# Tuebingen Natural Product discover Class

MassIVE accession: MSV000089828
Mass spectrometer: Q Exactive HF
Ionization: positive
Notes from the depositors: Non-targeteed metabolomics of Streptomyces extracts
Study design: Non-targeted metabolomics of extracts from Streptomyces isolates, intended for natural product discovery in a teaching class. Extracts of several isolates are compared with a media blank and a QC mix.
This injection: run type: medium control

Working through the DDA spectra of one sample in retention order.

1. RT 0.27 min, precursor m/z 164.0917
56.0501:5[C3H6N+] 73.0290:20[C3H5O2+] 74.0606:7[C3H8NO+] 88.0219:3 88.0764:2[C4H10NO+] 100.0762:4[C5H10NO+] 102.0553:3[C4H8NO2+] 116.0708:34[C5H10NO2+] 118.0864:40[C5H12NO2+] 146.0703:13 146.0835:6 147.0896:3 164.0922:100[precursor]
Interpretation: Composition C6H14NO4+; not identified further. Class: Carboxylic acids and derivatives. (p = 1.00).
Ranked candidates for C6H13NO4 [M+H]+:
- Bicine, O=C(O)CN(CCO)CCO (0.37)
- CC[N+]([O-])(CCO)CC(=O)O (in silico) (0.08)
- other (0.55)

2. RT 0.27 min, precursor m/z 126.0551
56.9653:1 59.0319:1 70.0659:3[C4H8N+] 75.0266:2 75.9358:2 77.0423:2 80.0500:4[C5H6N+] 84.9276:1 84.9602:13 93.0369:4 102.9705:3 103.0580:1 108.0447:28[C6H6NO+] 126.0550:100[precursor]
Interpretation: C6H8NO2+; most likely C6H7NO2 as [M+H]+. No structure assigned. (p = 0.94).
Ranked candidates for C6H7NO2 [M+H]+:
- 4-Aminocatechol, Nc1ccc(O)c(O)c1 (0.13)
- other (0.87)

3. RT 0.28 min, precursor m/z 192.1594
59.0498:13[C3H7O+] 98.0968:45[C6H12N+] 114.0916:4[C6H12NO+] 116.1072:18[C6H14NO+] 156.1383:28[C9H18NO+] 174.1488:94[C9H20NO2+] 192.1593:100[precursor]
Interpretation: C9H21NO3, seen as [M+H]+. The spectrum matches Triisopropanolamine, CC(O)CN(CC(C)O)CC(C)O (MSI level 2).

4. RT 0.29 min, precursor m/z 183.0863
57.0341:14[C3H5O+] 61.0289:14[C2H5O2+] 69.0341:100[C4H5O+] 83.0497:22[C5H7O+] 85.0289:20[C4H5O2+] 87.0445:10[C4H7O2+] 99.0443:13[C5H7O2+] 111.0442:12[C6H7O2+] 113.9638:7 129.0546:8[C6H9O3+] 147.0653:7[C6H11O4+] 155.9746:18 160.0133:11 177.9562:7
Interpretation: [M+H]+ of C6H14O6. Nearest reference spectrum Mannitol, OCC(O)C(O)C(O)C(O)CO; the fit is partial, so an isomer is as likely. Compound class: Organic oxygen compounds > Organooxygen compounds.

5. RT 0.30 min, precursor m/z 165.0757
55.0549:9[C4H7+] 57.0341:30[C3H5O+] 61.0290:24[C2H5O2+] 69.0341:100[C4H5O+] 71.0497:12[C4H7O+] 73.0290:7[C3H5O2+] 81.0340:12[C5H5O+] 83.0496:34[C5H7O+] 85.0289:43[C4H5O2+] 99.0444:22[C5H7O2+] 111.0443:19[C6H7O2+] 129.0546:13[C6H9O3+] 147.0650:11[C6H11O4+] 165.0771:12[precursor]
Interpretation: Composition C6H13O5+; not identified further. Class: Organooxygen compounds. (p = 1.00)

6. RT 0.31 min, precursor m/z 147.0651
55.0549:9[C4H7+] 57.0340:16[C3H5O+] 61.0289:17[C2H5O2+] 69.0340:100[C4H5O+] 71.0496:19[C4H7O+] 73.0471:13 81.0339:10[C5H5O+] 83.0496:30[C5H7O+] 85.0288:40[C4H5O2+] 91.0582:26 103.0393:30[C4H7O3+] 111.0444:10[C6H7O2+] 123.9641:9 147.0657:33[precursor]
Interpretation: Composition C6H11O4+; not identified further. Class: Organooxygen compounds. (p = 1.00)

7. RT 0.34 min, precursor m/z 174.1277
55.9349:4 57.0705:7[C4H9+] 89.9640:7 118.0648:8[C8H8N+] 129.9521:3 132.0807:23[C9H10N+] 135.9691:3 144.0800:3 145.0880:4[C10H11N+•] 146.0599:5 147.9616:3 159.1039:6[C11H13N+•] 167.0549:4 174.1277:100[precursor]
Interpretation: C12H16N+; most likely C12H15N as [M+H]+. No structure assigned. (p = 0.91).
Ranked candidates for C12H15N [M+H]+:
- 2,2,4-Trimethyl-1,2-dihydroquinoline, CC1=CC(C)(C)Nc2ccccc21 (0.14)
- CC1Cc2cccc3c2N1C(C)C3 (0.04)
- other (0.82)

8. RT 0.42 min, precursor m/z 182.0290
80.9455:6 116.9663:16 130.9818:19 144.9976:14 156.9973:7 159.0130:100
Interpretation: Unassigned.

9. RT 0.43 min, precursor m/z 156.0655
73.0290:53[C3H5O2+] 84.0448:94[C4H6NO+] 100.1124:8 110.0239:100[C5H4NO2+] 110.0603:23[C6H8NO+] 138.0549:47[C7H8NO2+] 156.0652:30[precursor]
Interpretation: C7H10NO3+; most likely C7H9NO3 as [M+H]+. No structure assigned. (p = 0.86)

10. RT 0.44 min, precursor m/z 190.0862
130.0652:100[C9H8N+] 158.0600:46[C10H8NO+] 169.0521:8 190.0860:50[precursor]
Interpretation: C11H12NO2+; most likely C11H11NO2 as [M+H]+. No structure assigned. (p = 0.93).
Ranked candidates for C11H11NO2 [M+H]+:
- 5-(methoxymethyl)quinolin-8-ol, COCc1ccc(O)c2ncccc12 (0.11)
- methyl 1-methyl-1H-indole-3-carboxylate, COC(=O)c1cn(C)c2ccccc12 (0.03)
- other (0.86)

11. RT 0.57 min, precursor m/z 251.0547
126.0315:11[C6H6O3+•] 127.0390:100[C6H7O3+] 153.0548:41[C8H9O3+] 181.0499:6[C9H9O4+] 209.0433:8 230.0539:5 251.0540:24[precursor]
Interpretation: C12H11O6+; most likely C12H10O6 as [M+H]+. No structure assigned. (p = 0.95).
Ranked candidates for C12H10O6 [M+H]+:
- Diphlorethol, Oc1cc(O)cc(Oc2c(O)cc(O)cc2O)c1 (0.17)
- O=c1ccoc(CCc2occc(=O)c2O)c1O (in silico) (0.04)
- other (0.79)

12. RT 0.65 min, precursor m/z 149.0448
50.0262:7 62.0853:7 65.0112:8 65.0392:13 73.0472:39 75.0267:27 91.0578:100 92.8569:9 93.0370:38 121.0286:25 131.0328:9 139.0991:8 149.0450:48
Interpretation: No annotation.

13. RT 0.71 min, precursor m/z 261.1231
70.0657:78[C4H8N+ pyrrolinium (proline/pyrrolidine immonium)] 72.9466:5 98.0599:21[C5H8NO+] 107.0493:33[C7H7O+ hydroxybenzyl] 136.0757:100[C8H10NO+ tyrosine immonium] 154.0733:10[C7H10N2O2+•] 155.0808:16[C7H11N2O2+] 173.1099:5 188.1049:8 197.1285:13 233.1270:8 261.1236:44[precursor]
Interpretation: Neutral formula C14H16N2O3 ([M+H]+); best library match cyclo(tyrosyl-prolyl), SMILES O=C1C(Cc2ccc(O)cc2)N=C(O)C2CCCN12. (Carboxylic acids and derivatives)

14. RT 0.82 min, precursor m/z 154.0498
112.0395:42[C5H6NO2+] 116.9662:14 130.9819:84 140.0341:100[C6H6NO3+] 154.0489:6[precursor]
Interpretation: C7H8NO3+; most likely C7H7NO3 as [M+H]+. No structure assigned. Class: Pyridines and derivatives. (p = 0.95)

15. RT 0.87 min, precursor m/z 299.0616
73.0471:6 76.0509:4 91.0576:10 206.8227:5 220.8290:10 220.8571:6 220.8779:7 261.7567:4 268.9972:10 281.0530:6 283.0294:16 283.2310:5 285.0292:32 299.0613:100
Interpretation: No confident match or formula.

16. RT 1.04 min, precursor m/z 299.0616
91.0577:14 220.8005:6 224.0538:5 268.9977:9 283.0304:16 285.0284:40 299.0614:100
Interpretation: Not annotated.

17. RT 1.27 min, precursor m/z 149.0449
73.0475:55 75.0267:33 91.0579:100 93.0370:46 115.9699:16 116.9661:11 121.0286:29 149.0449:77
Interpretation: Unassigned.

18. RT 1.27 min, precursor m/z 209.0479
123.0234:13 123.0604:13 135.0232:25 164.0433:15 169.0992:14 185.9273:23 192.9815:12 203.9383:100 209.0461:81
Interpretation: Not annotated.

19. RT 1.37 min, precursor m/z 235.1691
51.0587:6 57.0705:43[C4H9+] 135.1197:5 179.1071:44[C11H15O2+] 199.0087:6 229.9260:8 235.1690:100[precursor]
Interpretation: C15H23O2+; most likely C15H22O2 as [M+H]+. No structure assigned. (p = 0.98).
Ranked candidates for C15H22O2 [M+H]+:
- 3,5-Ditert-butyl-4-hydroxybenzaldehyde, CC(C)(C)c1cc(C=O)cc(C(C)(C)C)c1O (0.46)
- 3,5-Di-tert-butylsalicylaldehyde, CC(C)(C)c1cc(C=O)c(O)c(C(C)(C)C)c1 (0.04)
- other (0.50)

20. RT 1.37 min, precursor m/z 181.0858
53.0392:2[C4H5+] 91.0548:17[C7H7+] 93.0703:24[C7H9+] 95.0495:5[C6H7O+] 103.0547:14[C8H7+] 120.0570:3 121.0649:36[C8H9O+] 125.0592:2[C7H9O2+] 147.0435:2[C9H7O2+] 148.0520:4[C9H8O2+•] 149.0597:14[C9H9O2+] 151.0391:3[C8H7O3+] 166.0623:19[C9H10O3+•] 181.0858:100[precursor]
Interpretation: Composition C10H13O3+; not identified further. (p = 1.00).
Ranked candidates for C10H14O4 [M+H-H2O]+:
- 1-(4-hydroxy-3,5-dimethoxyphenyl)ethanol, COc1cc(C(C)O)cc(OC)c1O (0.18)
- 4-(2-hydroxyethyl)-2,6-dimethoxyphenol, COc1cc(CCO)cc(OC)c1O (0.04)
- other (0.78)

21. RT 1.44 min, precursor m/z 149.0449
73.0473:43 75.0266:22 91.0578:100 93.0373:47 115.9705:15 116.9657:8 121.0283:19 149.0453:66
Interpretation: No confident match or formula.

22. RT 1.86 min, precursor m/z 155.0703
51.9407:8 53.0392:8[C4H5+] 55.9351:11 67.0548:10[C5H7+] 72.9378:24 81.0705:11[C6H9+] 90.9481:8 95.0496:100[C6H7O+] 113.9640:22 116.9664:8 123.0442:66[C7H7O2+] 131.9743:21 140.0464:20[C7H8O3+•] 155.0698:14[precursor]
Interpretation: Composition C8H11O3+; not identified further. Possibly formed in the source. (p = 0.98)

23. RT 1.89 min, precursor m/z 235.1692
57.0705:36[C4H9+] 139.8731:4 175.0280:4 178.2051:4 179.1066:39[C11H15O2+] 205.7652:5 229.9279:5 235.1690:100[precursor]
Interpretation: C15H23O2+; most likely C15H22O2 as [M+H]+. No structure assigned. (p = 0.97).
Ranked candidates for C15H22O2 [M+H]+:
- 3,5-Ditert-butyl-4-hydroxybenzaldehyde, CC(C)(C)c1cc(C=O)cc(C(C)(C)C)c1O (0.46)
- 3,5-Di-tert-butylsalicylaldehyde, CC(C)(C)c1cc(C=O)c(O)c(C(C)(C)C)c1 (0.04)
- other (0.50)

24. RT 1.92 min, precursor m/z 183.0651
53.0392:6[C4H5+] 95.0495:81[C6H7O+] 105.0451:5 123.0441:100[C7H7O2+] 140.0467:28[C7H8O3+•] 155.0702:25[C8H11O3+] 155.9745:5 183.0655:6[precursor]
Interpretation: [M+H]+, C9H10O4, COc1cc(C=O)cc(OC)c1O, Syringaldehyde [level 2]. Belongs to Phenols.

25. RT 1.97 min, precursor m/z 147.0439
91.0545:47[C7H7+] 119.0493:100[C8H7O+] 147.0439:60[precursor]
Interpretation: Composition C9H7O2+; not identified further. (p = 1.00)

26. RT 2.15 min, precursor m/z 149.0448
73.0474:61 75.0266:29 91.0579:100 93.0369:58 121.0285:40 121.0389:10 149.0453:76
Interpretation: Unknown.

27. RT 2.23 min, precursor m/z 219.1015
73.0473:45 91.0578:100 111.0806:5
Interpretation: Not annotated.

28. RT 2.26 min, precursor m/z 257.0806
119.0492:4[C8H7O+] 137.0233:100[C7H5O3+] 147.0441:45[C9H7O2+] 211.0750:9[C14H11O2+] 219.0268:5 239.0703:9[C15H11O3+] 242.0578:4 257.0806:72[precursor]
Interpretation: [M+H]+ of isoliquiritigenin (C15H12O4); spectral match. O=C(C=Cc1ccc(O)cc1)c1ccc(O)cc1O Alternative with the same formula: Liquiritigenin (O=C1CC(c2ccc(O)cc2)Oc2cc(O)ccc21). Class: Linear 1,3-diarylpropanoids.

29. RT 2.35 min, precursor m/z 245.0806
107.0494:35[C7H7O+] 123.0441:36[C7H7O2+] 135.0440:45[C8H7O2+] 151.0389:17[C8H7O3+] 199.0751:100[C13H11O2+] 227.0700:15[C14H11O3+] 245.0805:12[precursor]
Interpretation: Composition C14H13O4+; not identified further. (p = 1.00)

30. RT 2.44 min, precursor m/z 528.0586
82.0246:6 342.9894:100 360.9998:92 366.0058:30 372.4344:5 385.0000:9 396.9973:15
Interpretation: Unassigned.
